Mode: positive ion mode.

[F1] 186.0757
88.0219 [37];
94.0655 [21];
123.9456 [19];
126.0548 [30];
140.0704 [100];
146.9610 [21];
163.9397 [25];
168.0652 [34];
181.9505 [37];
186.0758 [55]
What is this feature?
Composition C8H12NO4+; not identified further. (p = 0.99). RT 176 s. Energy setting: 30.
Peak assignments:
  94.0655: C6H8N+ loss of C2H4O4
  126.0548: C6H8NO2+ loss of C2H4O2
  140.0704: C7H10NO2+ loss of CH2O2
  168.0652: C8H10NO3+ loss of H2O
  186.0758: precursor

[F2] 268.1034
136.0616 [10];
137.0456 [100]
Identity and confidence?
Likely formula C10H13N5O4 ([M+H]+, ion C10H14N5O4+). (p = 0.97). RT 177 s. Energy setting: 30.
Peak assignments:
  136.0616: C5H6N5+
  137.0456: C5H5N4O+

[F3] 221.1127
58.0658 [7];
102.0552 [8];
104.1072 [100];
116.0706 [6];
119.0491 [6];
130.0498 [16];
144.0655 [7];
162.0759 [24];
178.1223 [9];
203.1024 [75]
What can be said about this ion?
Likely formula C8H16N2O5 ([M+H]+, ion C8H17N2O5+). (p = 0.85). RT 178 s. Energy setting: 30.
Peak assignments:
  58.0658: C3H8N+
  102.0552: C4H8NO2+
  104.1072: C5H14NO+
  116.0706: C5H10NO2+
  130.0498: C5H8NO3+ loss of C3H9NO2
  144.0655: C6H10NO3+ loss of C2H7NO2
  162.0759: C6H12NO4+ loss of C2H5NO
  203.1024: C8H15N2O4+ loss of H2O
Candidates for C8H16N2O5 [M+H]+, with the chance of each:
  5-amino-2-(2,3-dihydroxypropylamino)-5-oxopentanoic acid, NC(=O)CCC(NCC(O)CO)C(=O)O: 0.08
  CC(NC(CCC(N)=O)C(=O)O)C(O)O: 0.06
  something else: 0.86

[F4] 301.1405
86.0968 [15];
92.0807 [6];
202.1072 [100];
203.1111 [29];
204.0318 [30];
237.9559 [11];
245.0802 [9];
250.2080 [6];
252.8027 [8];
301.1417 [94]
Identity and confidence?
Unknown. RT 179 s. Energy setting: 30.

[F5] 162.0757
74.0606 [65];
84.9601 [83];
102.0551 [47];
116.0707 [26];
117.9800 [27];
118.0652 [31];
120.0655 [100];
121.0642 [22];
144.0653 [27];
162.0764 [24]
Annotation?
Likely formula C6H11NO4 ([M+H]+, ion C6H12NO4+). Likely class: Carboxylic acids and derivatives. (p = 0.98). RT 180 s. Energy setting: 30.
Peak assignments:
  74.0606: C3H8NO+ loss of C3H4O3
  102.0551: C4H8NO2+ loss of C2H4O2
  116.0707: C5H10NO2+ loss of CH2O2
  120.0655: C4H10NO3+ loss of C2H2O
  144.0653: C6H10NO3+ loss of H2O
  162.0764: precursor

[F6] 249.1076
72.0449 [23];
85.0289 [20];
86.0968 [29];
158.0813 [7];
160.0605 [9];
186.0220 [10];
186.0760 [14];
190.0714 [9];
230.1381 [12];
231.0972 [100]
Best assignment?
Likely formula C9H16N2O6 ([M+H]+, ion C9H17N2O6+). (p = 0.82). RT 185 s. Energy setting: 30.
Peak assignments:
  72.0449: C3H6NO+
  85.0289: C4H5O2+
  86.0968: C5H12N+
  158.0813: C7H12NO3+ loss of C2H5NO3
  160.0605: C6H10NO4+ loss of C3H7NO2
  186.0760: C8H12NO4+ loss of CH5NO2
  190.0714: C7H12NO5+ loss of C2H5NO
  231.0972: C9H15N2O5+ loss of H2O

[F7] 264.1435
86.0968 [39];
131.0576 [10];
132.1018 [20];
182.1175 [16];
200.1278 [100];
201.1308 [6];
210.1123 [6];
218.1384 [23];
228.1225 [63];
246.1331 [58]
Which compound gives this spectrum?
Likely formula C11H21NO6 ([M+H]+, ion C11H22NO6+). (p = 0.98). RT 186 s. Energy setting: 30.
Peak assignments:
  86.0968: C5H12N+
  132.1018: C6H14NO2+
  182.1175: C10H16NO2+ loss of CH6O4
  200.1278: C10H18NO3+ loss of CH2O2 + H2O
  210.1123: C11H16NO3+ loss of 3 H2O
  218.1384: C10H20NO4+ loss of CH2O2
  228.1225: C11H18NO4+ loss of 2 H2O
  246.1331: C11H20NO5+ loss of H2O
Candidates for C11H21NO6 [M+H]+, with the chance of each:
  CC(C)CC(NCC(=O)C(O)C(O)CO)C(=O)O: 0.19
  CC(C)CC(NCC1(O)OCC(O)C1O)C(=O)O (in silico): 0.06
  something else: 0.75

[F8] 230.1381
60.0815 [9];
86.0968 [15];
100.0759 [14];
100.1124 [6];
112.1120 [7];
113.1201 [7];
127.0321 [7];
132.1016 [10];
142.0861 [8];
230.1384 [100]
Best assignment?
Ion formula probably C11H20NO4+. (p = 0.76). RT 187 s. Energy setting: 30.
Peak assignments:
  60.0815: C3H10N+
  86.0968: C5H12N+
  100.0759: C5H10NO+
  100.1124: C6H14N+
  112.1120: C7H14N+
  132.1016: C6H14NO2+ loss of C5H6O2
  142.0861: C7H12NO2+ loss of C4H8O2
  230.1384: precursor

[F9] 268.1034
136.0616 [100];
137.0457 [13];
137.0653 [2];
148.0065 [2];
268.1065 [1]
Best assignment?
Adenosine, Nc1ncnc2c1ncn2C1OC(CO)C(O)C1O; C10H13N5O4, [M+H]+. No standard was run. Likely class: Purine nucleosides. (p = 0.92). RT 201 s. Energy setting: 30.
Peak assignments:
  136.0616: C5H6N5+ protonated adenine
  137.0457: C5H5N4O+
  268.1065: precursor
Candidates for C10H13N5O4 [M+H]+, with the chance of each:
  Adenosine, Nc1ncnc2c1ncn2C1OC(CO)C(O)C1O: 0.92
  something else: 0.08

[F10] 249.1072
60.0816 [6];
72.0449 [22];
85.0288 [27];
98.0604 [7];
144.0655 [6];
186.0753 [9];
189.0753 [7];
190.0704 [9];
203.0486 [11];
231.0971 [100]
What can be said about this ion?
Likely formula C9H16N2O6 ([M+H]+, ion C9H17N2O6+). (p = 0.81). RT 209 s. Energy setting: 30.
Peak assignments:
  60.0816: C3H10N+
  72.0449: C3H6NO+
  85.0288: C4H5O2+
  98.0604: C5H8NO+
  144.0655: C6H10NO3+
  189.0753: C8H13O5+ loss of CH4N2O
  190.0704: C7H12NO5+ loss of C2H5NO
  231.0971: C9H15N2O5+ loss of H2O

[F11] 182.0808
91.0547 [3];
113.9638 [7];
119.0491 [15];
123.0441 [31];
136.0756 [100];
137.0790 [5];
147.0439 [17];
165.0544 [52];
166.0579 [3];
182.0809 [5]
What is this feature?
Neutral formula C9H11NO3 ([M+H]+); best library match Tyrosine, SMILES NC(Cc1ccc(O)cc1)C(=O)O. Compound class: Organic acids and derivatives > Carboxylic acids and derivatives. RT 221 s. Energy setting: 30.
Peak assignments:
  91.0547: C7H7+ loss of C2H5NO3
  119.0491: C8H7O+ loss of CH5NO2
  123.0441: C7H7O2+ loss of C2H5NO
  136.0756: C8H10NO+ loss of CH2O2
  147.0439: C9H7O2+ loss of H2O + NH3
  165.0544: C9H9O3+ loss of NH3
  182.0809: precursor

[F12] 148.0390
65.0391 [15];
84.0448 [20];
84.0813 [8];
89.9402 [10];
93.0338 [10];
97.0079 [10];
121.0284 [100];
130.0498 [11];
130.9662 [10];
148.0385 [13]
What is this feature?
Composition C8H6NO2+; not identified further. (p = 0.98). RT 224 s. Energy setting: 30.
Peak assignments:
  65.0391: C5H5+ loss of C3HNO2
  93.0338: C6H5O+ loss of C2HNO
  121.0284: C7H5O2+ loss of HCN
  148.0385: precursor

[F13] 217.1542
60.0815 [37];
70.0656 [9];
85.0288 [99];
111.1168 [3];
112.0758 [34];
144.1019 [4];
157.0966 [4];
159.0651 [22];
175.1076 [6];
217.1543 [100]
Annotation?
Composition C10H21N2O3+; not identified further. (p = 0.93). RT 227 s. Energy setting: 30.
Peak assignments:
  60.0815: C3H10N+
  70.0656: C4H8N+
  85.0288: C4H5O2+
  112.0758: C6H10NO+
  144.1019: C7H14NO2+ loss of C3H7NO
  157.0966: C7H13N2O2+ loss of C3H8O
  175.1076: C7H15N2O3+ loss of C3H6
  217.1543: precursor

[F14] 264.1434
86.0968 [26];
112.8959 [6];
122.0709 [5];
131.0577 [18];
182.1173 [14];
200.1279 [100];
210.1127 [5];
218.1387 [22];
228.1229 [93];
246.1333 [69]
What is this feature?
Level 3: related to the [M+H]+ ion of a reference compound, CC(C)CC(NC(C=O)C(O)C(O)C(O)CO)C(=O)O, with -CH2O (-30.0106 Da). That gives C11H21NO6 ([M+H]+). Treat the relationship as a lead only. RT 227 s. Energy setting: 30.
Peak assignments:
  86.0968: C5H12N+
  182.1173: C10H16NO2+ loss of CH6O4
  200.1279: C10H18NO3+ loss of CH2O2 + H2O
  210.1127: C11H16NO3+ loss of 3 H2O
  218.1387: C10H20NO4+ loss of CH2O2
  228.1229: C11H18NO4+ loss of 2 H2O
  246.1333: C11H20NO5+ loss of H2O

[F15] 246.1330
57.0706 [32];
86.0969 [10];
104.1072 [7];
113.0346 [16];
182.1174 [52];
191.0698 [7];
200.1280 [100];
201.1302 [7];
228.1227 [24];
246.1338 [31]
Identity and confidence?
Likely formula C11H19NO5 ([M+H]+, ion C11H20NO5+). Likely class: Carboxylic acids and derivatives. (p = 0.86). RT 245 s. Energy setting: 30.
Peak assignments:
  57.0706: C4H9+
  86.0969: C5H12N+
  104.1072: C5H14NO+
  182.1174: C10H16NO2+ loss of CH2O2 + H2O
  200.1280: C10H18NO3+ loss of CH2O2
  228.1227: C11H18NO4+ loss of H2O
  246.1338: precursor
Candidates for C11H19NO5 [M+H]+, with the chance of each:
  CC(C)CC(C(=O)O)N1CC(O)CC1C(=O)O: 0.24
  CCC(C)C(C(=O)O)N1CC(O)CC1C(=O)O (in silico): 0.05
  something else: 0.71

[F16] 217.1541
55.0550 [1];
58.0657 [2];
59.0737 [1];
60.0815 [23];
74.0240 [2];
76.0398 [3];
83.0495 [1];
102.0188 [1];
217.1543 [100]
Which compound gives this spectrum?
Composition C10H21N2O3+; not identified further. Likely class: Carboxylic acids and derivatives. (p = 1.00). RT 251 s. Energy setting: 30.
Peak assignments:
  58.0657: C3H8N+
  60.0815: C3H10N+
  74.0240: C2H4NO2+
  76.0398: C2H6NO2+
  83.0495: C5H7O+
  217.1543: precursor

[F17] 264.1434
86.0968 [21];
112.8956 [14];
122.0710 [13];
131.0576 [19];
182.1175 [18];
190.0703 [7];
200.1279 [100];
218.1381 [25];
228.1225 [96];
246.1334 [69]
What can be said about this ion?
Likely formula C11H21NO6 ([M+H]+, ion C11H22NO6+). Likely class: Carboxylic acids and derivatives. (p = 0.95). RT 251 s. Energy setting: 30.
Peak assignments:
  86.0968: C5H12N+
  182.1175: C10H16NO2+ loss of CH6O4
  200.1279: C10H18NO3+ loss of CH2O2 + H2O
  218.1381: C10H20NO4+ loss of CH2O2
  228.1225: C11H18NO4+ loss of 2 H2O
  246.1334: C11H20NO5+ loss of H2O
Candidates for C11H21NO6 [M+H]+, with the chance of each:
  CC(C)CC(NCC(=O)C(O)C(O)CO)C(=O)O: 0.19
  CC(C)CC(NCC1(O)OCC(O)C1O)C(=O)O (in silico): 0.06
  something else: 0.75

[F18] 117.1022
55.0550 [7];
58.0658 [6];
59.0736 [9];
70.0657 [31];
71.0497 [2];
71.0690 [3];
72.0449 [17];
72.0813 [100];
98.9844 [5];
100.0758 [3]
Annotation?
Composition C5H13N2O+; not identified further. (p = 1.00). RT 261 s. Energy setting: 30.
Peak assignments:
  55.0550: C4H7+ loss of CH6N2O
  58.0658: C3H8N+ loss of C2H5NO
  70.0657: C4H8N+ loss of CH5NO
  72.0449: C3H6NO+ loss of C2H7N
  72.0813: C4H10N+ loss of CH3NO

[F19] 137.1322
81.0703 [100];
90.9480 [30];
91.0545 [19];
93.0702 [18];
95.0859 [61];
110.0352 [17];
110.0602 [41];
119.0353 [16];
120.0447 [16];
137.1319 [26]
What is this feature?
Composition C10H17+; not identified further. (p = 1.00). RT 263 s. Energy setting: 30.
Peak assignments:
  81.0703: C6H9+ loss of C4H8
  93.0702: C7H9+ loss of C3H8
  95.0859: C7H11+ loss of C3H6
  137.1319: precursor

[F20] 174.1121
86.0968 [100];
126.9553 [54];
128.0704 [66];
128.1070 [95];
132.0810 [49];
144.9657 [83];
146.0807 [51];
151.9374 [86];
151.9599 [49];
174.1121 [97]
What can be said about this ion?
Composition C8H16NO3+; not identified further. (p = 0.98). RT 268 s. Energy setting: 30.
Peak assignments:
  86.0968: C5H12N+ loss of C3H4O3
  128.0704: C6H10NO2+ loss of C2H6O
  128.1070: C7H14NO+ loss of CH2O2
  146.0807: C6H12NO3+ loss of C2H4
  174.1121: precursor

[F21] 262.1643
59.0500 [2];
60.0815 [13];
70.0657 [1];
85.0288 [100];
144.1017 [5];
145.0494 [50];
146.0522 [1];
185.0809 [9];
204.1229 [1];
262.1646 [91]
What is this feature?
Lipid: CAR 5:0;O (C12H23NO5, [M+H]+). RT 282 s. Energy setting: 30.
Peak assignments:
  60.0815: C3H10N+
  85.0288: C4H5O2+
  144.1017: C7H14NO2+
  145.0494: C6H9O4+
  185.0809: C9H13O4+ loss of C3H11NO
  262.1646: precursor

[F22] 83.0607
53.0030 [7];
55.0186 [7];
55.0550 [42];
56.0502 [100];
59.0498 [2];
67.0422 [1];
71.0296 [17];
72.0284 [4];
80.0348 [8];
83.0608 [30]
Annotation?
No confident match or formula. RT 283 s. Energy setting: 30.

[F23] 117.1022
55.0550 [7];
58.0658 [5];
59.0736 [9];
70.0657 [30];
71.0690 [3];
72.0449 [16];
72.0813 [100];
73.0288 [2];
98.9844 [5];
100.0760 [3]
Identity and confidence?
Composition C5H13N2O+; not identified further. (p = 1.00). RT 285 s. Energy setting: 30.
Peak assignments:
  55.0550: C4H7+ loss of CH6N2O
  58.0658: C3H8N+ loss of C2H5NO
  70.0657: C4H8N+ loss of CH5NO
  72.0449: C3H6NO+ loss of C2H7N
  72.0813: C4H10N+ loss of CH3NO

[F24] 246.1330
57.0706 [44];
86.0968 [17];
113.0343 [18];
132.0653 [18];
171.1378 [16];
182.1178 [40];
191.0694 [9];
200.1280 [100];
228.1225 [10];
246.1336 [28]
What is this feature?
Likely formula C11H19NO5 ([M+H]+, ion C11H20NO5+). Likely class: Carboxylic acids and derivatives. (p = 0.86). RT 292 s. Energy setting: 30.
Peak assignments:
  57.0706: C4H9+
  86.0968: C5H12N+
  132.0653: C5H10NO3+
  171.1378: C10H19O2+ loss of CHNO3
  182.1178: C10H16NO2+ loss of CH2O2 + H2O
  200.1280: C10H18NO3+ loss of CH2O2
  228.1225: C11H18NO4+ loss of H2O
  246.1336: precursor
Candidates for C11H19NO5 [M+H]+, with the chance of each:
  CC(C)CC(C(=O)O)N1CC(O)CC1C(=O)O: 0.24
  CCC(C)C(C(=O)O)N1CC(O)CC1C(=O)O (in silico): 0.05
  something else: 0.71

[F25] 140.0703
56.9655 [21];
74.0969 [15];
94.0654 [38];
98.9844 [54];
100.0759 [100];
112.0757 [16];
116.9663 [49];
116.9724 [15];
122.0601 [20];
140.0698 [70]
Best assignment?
Composition C7H10NO2+; not identified further. (p = 0.94). RT 314 s. Energy setting: 30.
Peak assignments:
  94.0654: C6H8N+ loss of CH2O2
  112.0757: C6H10NO+ loss of CO
  122.0601: C7H8NO+ loss of H2O
  140.0698: precursor

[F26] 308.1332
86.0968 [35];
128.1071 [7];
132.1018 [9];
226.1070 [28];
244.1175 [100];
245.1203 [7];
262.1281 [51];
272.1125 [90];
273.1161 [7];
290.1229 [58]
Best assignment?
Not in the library, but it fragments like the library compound (CC(C)CC(NC(C=O)C(O)C(O)C(O)CO)C(=O)O) offset by +13.9793 = +O -H2. That gives C12H21NO8 ([M+H]+). The link is tentative. RT 316 s. Energy setting: 30.
Peak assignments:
  86.0968: C5H12N+
  128.1071: C7H14NO+
  132.1018: C6H14NO2+
  226.1070: C11H16NO4+ loss of CH6O4
  244.1175: C11H18NO5+ loss of CH2O2 + H2O
  262.1281: C11H20NO6+ loss of CH2O2
  272.1125: C12H18NO6+ loss of 2 H2O
  290.1229: C12H20NO7+ loss of H2O

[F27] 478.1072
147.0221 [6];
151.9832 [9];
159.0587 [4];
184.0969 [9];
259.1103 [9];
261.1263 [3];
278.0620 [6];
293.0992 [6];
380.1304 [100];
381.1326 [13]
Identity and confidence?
Unknown. RT 317 s. Energy setting: 30.

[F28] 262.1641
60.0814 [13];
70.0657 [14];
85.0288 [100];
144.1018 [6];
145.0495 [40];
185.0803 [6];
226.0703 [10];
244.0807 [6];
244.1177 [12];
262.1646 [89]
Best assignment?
CAR 5:0;O, C12H23NO5, [M+H]+; acylcarnitine by its class-specific fragments. RT 317 s. Energy setting: 30.
Peak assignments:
  60.0814: C3H10N+
  70.0657: C4H8N+
  85.0288: C4H5O2+
  144.1018: C7H14NO2+
  145.0495: C6H9O4+
  185.0803: C9H13O4+ loss of C3H11NO
  262.1646: precursor

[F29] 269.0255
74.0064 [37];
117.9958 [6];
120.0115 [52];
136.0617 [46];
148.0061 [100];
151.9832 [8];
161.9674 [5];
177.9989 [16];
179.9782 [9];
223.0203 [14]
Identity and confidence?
Likely formula C7H12N2O5S2 ([M+H]+, ion C7H13N2O5S2+). Likely class: Carboxylic acids and derivatives. (p = 0.99). RT 331 s. Energy setting: 30.
Peak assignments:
  74.0064: C2H4NS+
  117.9958: C3H4NO2S+
  120.0115: C3H6NO2S+
  136.0617: C4H10NO4+
  148.0061: C4H6NO3S+
  151.9832: C3H6NO2S2+
  161.9674: C4H4NO2S2+
  177.9989: C5H8NO2S2+ loss of C2H5NO3
  179.9782: C4H6NO3S2+ loss of C3H7NO2
  223.0203: C6H11N2O3S2+ loss of CH2O2
Candidates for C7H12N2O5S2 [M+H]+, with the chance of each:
  NC(CSSCC(NC=O)C(=O)O)C(=O)O (in silico): 0.16
  something else: 0.84

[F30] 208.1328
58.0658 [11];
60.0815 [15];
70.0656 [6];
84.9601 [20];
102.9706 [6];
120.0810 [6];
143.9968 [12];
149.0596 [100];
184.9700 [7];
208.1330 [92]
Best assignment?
Composition C12H18NO2+; not identified further. (p = 1.00). RT 337 s. Energy setting: 30.
Peak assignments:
  58.0658: C3H8N+
  60.0815: C3H10N+
  70.0656: C4H8N+
  120.0810: C8H10N+ loss of C4H8O2
  149.0596: C9H9O2+ loss of C3H9N
  208.1330: precursor

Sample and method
Sample origin: Mus musculus
Instrument: Thermo Q Exactive Orbitrap
Method: positive mode
Treatment: unilateral ischemia-reperfusion (UIR)
Time: day 21 after surgery
Material: kidney
Strain: C57BL/6
This injection: surgery: UIR
Study: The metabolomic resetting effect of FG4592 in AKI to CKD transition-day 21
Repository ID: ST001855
